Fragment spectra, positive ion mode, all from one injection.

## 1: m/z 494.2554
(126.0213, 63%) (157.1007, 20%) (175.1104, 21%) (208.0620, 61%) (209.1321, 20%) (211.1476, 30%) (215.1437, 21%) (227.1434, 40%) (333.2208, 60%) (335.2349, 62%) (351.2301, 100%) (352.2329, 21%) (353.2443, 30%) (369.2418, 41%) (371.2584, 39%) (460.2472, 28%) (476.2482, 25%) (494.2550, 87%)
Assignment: Ion formula C26H40NO6S+; adduct and structure open. Class: Steroids and steroid derivatives. RT = 3.9 min

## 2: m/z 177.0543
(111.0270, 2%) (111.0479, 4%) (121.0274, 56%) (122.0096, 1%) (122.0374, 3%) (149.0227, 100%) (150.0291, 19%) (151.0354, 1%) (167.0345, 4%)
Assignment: Ion formula C10H9O3+; adduct and structure open. RT = 4.9 min

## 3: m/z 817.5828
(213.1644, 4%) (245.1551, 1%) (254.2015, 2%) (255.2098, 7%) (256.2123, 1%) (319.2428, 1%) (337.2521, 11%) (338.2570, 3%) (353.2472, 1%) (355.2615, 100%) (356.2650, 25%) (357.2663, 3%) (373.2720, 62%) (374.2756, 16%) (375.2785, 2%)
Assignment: Ion formula C48H81O10+; adduct and structure open. Class: Steroids and steroid derivatives. RT = 4.9 min

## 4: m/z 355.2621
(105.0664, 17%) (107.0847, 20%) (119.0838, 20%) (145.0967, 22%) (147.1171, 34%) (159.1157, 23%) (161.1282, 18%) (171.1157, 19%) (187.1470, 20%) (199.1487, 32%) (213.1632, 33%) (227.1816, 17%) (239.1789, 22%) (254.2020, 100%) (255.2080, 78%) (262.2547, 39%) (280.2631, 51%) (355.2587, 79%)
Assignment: C24H35O2+; most likely C24H38O4 as [M+H-2H2O]+. No structure assigned. Class: Steroids and steroid derivatives. RT = 4.9 min.
Chance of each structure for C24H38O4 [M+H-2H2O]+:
  0.13 CC(CCC(=O)O)C1C=CC2C3C(O)CC4CC(O)CCC4(C)C3CCC12C (in silico)
  0.06 Apocholic acid, CC(CCC(=O)O)C1CCC2=C3CCC4CC(O)CCC4(C)C3CC(O)C21C
  0.03 7alpha,12alpha-Dihydroxy-5beta-chol-3-en-24-oic Acid, CC(CCC(=O)O)C1CCC2C3C(O)CC4C=CCCC4(C)C3CC(O)C12C
  0.03 CC(CCC(=O)O)C1C2CCC3C4C(O)CC5CC(O)CCC5(C)C4CCC321
  0.75 other

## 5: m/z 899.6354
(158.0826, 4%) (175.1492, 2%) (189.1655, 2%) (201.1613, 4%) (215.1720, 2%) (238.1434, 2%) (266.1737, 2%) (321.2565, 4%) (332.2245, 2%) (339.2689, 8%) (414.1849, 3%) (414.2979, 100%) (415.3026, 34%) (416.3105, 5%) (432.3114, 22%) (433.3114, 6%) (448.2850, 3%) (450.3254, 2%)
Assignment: Ion formula C52H87N2O10+; adduct and structure open. RT = 5.0 min.
Chance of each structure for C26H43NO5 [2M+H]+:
  0.30 Glycoursodeoxycholic acid, CC(CCC(=O)NCC(=O)O)C1CCC2C3C(O)CC4CC(O)CCC4(C)C3CCC12C
  0.06 glycodeoxycholic acid, CC(CCC(=O)NCC(=O)O)C1CCC2C3CCC4CC(O)CCC4(C)C3CC(O)C12C
  0.05 Glycohyodeoxycholic acid, CC(CCC(=O)NCC(=O)O)C1CCC2C3CC(O)C4CC(O)CCC4(C)C3CCC12C
  0.59 other

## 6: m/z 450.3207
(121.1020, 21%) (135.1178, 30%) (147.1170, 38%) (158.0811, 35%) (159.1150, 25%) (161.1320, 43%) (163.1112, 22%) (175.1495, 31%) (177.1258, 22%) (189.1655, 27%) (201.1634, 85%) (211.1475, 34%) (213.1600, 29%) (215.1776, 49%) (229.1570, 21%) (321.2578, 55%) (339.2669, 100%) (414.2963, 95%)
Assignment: Formula C26H43NO5, ion [M+H]+. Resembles Glycoursodeoxycholic acid (CC(CCC(=O)NCC(=O)O)C1CCC2C3C(O)CC4CC(O)CCC4(C)C3CCC12C) but not peak for peak; possibly an isomer. Could also be glycodeoxycholic acid (CC(CCC(=O)NCC(=O)O)C1CCC2C3CCC4CC(O)CCC4(C)C3CC(O)C12C). RT = 5.0 min

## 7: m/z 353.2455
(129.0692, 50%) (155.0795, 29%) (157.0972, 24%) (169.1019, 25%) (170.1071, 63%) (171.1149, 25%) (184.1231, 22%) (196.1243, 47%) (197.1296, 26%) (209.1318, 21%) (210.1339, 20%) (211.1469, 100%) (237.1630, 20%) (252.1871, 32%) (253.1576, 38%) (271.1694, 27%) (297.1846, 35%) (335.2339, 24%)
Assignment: Ion formula C24H33O2+; adduct and structure open. RT = 5.1 min

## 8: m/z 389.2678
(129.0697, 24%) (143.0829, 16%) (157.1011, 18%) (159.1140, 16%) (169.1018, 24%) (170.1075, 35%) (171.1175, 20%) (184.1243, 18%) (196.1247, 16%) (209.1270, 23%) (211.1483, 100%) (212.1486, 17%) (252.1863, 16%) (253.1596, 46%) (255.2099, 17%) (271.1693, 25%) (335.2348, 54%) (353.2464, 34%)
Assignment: Ion formula C24H37O4+; adduct and structure open. RT = 5.2 min.
Chance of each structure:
  0.06 3alpha,12alpha-Dihydroxy-5beta-chola-7,14-dien-24-oic Acid, CC(CCC(=O)O)C1CC=C2C3=CCC4CC(O)CCC4(C)C3CC(O)C21C as [M+H]+
  0.05 7-Ketodeoxycholic acid, CC(CCC(=O)O)C1CCC2C3C(=O)CC4CC(O)CCC4(C)C3CC(O)C12C as [M+H-H2O]+
  0.89 other

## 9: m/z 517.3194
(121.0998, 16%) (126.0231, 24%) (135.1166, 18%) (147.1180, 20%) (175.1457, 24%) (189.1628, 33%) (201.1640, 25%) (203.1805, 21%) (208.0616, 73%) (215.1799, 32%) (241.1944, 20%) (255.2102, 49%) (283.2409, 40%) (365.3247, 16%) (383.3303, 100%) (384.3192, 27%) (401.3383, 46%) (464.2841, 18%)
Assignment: C27H49O7S+; most likely C27H48O7S as [M+H]+. No structure assigned. RT = 5.2 min

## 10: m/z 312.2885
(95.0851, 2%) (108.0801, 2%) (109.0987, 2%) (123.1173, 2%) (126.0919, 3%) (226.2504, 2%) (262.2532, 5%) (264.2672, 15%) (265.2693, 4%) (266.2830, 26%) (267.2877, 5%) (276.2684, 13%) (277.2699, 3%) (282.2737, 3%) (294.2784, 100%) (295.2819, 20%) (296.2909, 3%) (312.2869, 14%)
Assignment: C19H38NO2+; most likely C19H37NO2 as [M+H]+. No structure assigned. RT = 5.3 min

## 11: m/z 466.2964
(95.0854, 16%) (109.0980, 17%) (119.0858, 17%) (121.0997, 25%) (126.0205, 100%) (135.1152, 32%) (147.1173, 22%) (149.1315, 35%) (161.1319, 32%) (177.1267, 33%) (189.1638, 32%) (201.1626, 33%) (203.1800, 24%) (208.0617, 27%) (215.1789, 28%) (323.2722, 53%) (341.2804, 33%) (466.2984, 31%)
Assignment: Ion formula C26H44NO4S+; adduct and structure open. Class: Steroids and steroid derivatives. RT = 5.3 min

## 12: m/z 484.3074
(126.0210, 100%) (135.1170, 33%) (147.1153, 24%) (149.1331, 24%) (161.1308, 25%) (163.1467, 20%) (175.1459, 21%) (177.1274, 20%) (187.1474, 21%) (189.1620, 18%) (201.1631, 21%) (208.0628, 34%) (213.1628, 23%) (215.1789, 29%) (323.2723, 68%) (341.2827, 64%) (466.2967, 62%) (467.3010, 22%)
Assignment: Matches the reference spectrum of Taurolithocholic acid. Formula C26H45NO5S, ion [M+H]+, structure CC(CCC(=O)NCCS(=O)(=O)O)C1CCC2C3CCC4CC(O)CCC4(C)C3CCC12C. Could also be CC(CCC(=O)NCCS(=O)(=O)O)C1CCC2C3CCC4CCCCC4(C)C3CC(O)C12C. RT = 5.3 min

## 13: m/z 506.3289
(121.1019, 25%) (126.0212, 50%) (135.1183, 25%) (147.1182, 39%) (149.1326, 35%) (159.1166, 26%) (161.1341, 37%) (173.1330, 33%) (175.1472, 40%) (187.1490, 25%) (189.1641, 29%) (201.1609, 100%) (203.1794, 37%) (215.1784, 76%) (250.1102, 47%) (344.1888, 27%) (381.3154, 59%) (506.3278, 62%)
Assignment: Level 3: related to the [M+H-2H2O]+ ion of Taurodeoxycholic acid, CC(CCC(=O)NCCS(=O)(=O)O)C1CCC2C3CCC4CC(O)CCC4(C)C3CC(O)C12C, with +C3H6 (+42.0470 Da). That gives C29H48NO4S+. The formula is firmer than the structure. RT = 5.4 min

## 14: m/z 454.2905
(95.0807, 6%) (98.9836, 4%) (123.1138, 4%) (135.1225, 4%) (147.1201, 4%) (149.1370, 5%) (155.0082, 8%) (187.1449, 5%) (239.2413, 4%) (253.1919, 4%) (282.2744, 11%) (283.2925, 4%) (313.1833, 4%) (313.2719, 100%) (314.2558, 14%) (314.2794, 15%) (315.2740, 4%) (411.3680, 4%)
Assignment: lysophosphatidylethanolamine; LPE 16:0; C21H44NO7P; [M+H]+. RT = 5.9 min

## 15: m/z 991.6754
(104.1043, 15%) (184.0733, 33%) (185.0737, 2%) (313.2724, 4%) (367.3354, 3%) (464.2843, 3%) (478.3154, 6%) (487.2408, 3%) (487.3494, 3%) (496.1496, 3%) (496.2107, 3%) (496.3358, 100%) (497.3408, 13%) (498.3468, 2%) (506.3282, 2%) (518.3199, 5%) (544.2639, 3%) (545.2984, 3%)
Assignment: Ion formula C48H101N2O14P2+; adduct and structure open. RT = 5.9 min

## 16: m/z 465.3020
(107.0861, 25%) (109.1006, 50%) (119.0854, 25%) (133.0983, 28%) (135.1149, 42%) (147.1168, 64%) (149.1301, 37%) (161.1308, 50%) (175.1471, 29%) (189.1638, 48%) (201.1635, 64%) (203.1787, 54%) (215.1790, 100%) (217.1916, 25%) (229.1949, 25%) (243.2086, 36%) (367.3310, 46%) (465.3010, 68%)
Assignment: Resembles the [M+H-2H2O]+ spectrum of 5beta-Cholestane-3alpha,7alpha,26-triol (CC(CO)CCCC(C)C1CCC2C3C(O)CC4CC(O)CCC4(C)C3CCC12C, m/z 385.3465); the precursor differs by +O3S. Ion formula C27H45O4S+. Suggests sulfate added. The scaffold is a hypothesis. RT = 6.0 min

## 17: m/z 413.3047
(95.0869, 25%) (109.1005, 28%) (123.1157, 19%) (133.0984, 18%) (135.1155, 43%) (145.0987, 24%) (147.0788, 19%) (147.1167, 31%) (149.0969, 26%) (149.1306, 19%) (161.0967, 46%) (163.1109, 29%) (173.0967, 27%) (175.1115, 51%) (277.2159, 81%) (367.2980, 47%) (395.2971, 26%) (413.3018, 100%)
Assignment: Ion formula C27H41O3+; adduct and structure open. Class: Steroids and steroid derivatives. RT = 7.0 min.
Chance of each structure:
  0.13 CC(CCCC(C)C1CCC2C3C=CC4=CC(=O)CCC4(C)C3CCC12C)C(=O)O as [M+H]+ (in silico)
  0.12 3beta-hydroxycholest-5-en-7-one-26-oate, CC(CCCC(C)C1CCC2C3C(=O)C=C4CC(O)CCC4(C)C3CCC12C)C(=O)O as [M+H-H2O]+
  0.75 other

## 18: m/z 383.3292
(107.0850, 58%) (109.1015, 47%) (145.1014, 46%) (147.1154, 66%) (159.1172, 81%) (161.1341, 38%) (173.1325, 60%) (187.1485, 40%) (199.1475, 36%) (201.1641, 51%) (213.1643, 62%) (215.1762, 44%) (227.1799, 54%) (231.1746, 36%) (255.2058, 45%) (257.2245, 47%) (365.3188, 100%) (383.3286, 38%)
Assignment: C27H43O+; most likely C27H46O3 as [M+H-2H2O]+. No structure assigned. RT = 7.0 min

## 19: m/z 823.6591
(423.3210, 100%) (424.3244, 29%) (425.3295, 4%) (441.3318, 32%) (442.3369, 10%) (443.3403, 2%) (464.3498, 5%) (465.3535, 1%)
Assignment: Ion formula C54H88NaO4+; adduct and structure open. RT = 8.0 min

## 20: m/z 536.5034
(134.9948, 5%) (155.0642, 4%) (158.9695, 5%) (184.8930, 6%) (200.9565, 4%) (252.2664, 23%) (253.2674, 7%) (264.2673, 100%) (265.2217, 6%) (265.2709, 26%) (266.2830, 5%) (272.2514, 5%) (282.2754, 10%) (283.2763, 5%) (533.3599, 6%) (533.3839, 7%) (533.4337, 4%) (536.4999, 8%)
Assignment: Level 3: Cer 18:1;O2/16:1 | C34H65NO3 | [M+H]+. RT = 9.1 min

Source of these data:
Source given for the study: animalia
Instrument: maXis
Preparation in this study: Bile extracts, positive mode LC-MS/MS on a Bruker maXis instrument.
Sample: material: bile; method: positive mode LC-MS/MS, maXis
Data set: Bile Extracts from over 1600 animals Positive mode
